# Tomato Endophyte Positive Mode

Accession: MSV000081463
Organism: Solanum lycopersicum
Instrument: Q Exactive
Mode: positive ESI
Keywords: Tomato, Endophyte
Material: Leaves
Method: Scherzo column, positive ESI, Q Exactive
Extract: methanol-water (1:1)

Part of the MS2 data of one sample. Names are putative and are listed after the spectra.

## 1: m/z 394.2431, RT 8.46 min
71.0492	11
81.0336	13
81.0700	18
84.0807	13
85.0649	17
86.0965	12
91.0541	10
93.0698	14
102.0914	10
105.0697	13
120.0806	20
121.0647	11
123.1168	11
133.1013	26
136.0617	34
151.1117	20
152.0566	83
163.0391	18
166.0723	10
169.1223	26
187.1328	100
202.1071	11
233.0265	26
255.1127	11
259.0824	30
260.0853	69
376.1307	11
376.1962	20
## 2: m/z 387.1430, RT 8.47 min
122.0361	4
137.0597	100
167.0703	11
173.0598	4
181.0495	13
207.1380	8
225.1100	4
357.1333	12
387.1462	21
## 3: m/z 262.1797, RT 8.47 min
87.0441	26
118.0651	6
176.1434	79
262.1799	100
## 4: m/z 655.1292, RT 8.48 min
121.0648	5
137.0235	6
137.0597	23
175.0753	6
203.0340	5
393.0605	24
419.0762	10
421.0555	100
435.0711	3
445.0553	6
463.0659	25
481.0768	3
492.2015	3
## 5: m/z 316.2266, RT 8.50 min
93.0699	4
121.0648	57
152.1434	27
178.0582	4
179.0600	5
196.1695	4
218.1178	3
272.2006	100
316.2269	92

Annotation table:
1 (394.2431): The ion is C18H36NO8+. (p = 0.91).
Peaks:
202.1071: C9H16NO4+
187.1328: C10H19O3+
169.1223: C10H17O2+
163.0391: C9H7O3+
151.1117: C10H15O+
133.1013: C10H13+
123.1168: C9H15+
121.0647: C8H9O+
105.0697: C8H9+
93.0698: C7H9+
91.0541: C7H7+
85.0649: C5H9O+
81.0700: C6H9+
81.0336: C5H5O+
71.0492: C4H7O+
2 (387.1430): The ion is C21H23O7+.
Peaks:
387.1462: precursor
357.1333: C20H21O6+
207.1380: C13H19O2+
181.0495: C9H9O4+
167.0703: C9H11O3+
137.0597: C8H9O2+
3 (262.1797): The ion is C16H24NO2+.
Peaks:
262.1799: precursor
176.1434: C12H18N+
118.0651: C8H8N+
87.0441: C4H7O2+
4 (655.1292): Ion C31H27O16+, likely [M+H]+ of C31H26O16; structure open.
Peaks:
463.0659: C24H15O10+
445.0553: C24H13O9+
421.0555: C22H13O9+
419.0762: C23H15O8+
393.0605: C21H13O8+
203.0340: C11H7O4+
175.0753: C11H11O2+
137.0597: C8H9O2+
137.0235: C7H5O3+
121.0648: C8H9O+
5 (316.2266): The ion is C20H30NO2+.
Peaks:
316.2269: precursor
272.2006: C18H26NO+
152.1434: C10H18N+
121.0648: C8H9O+
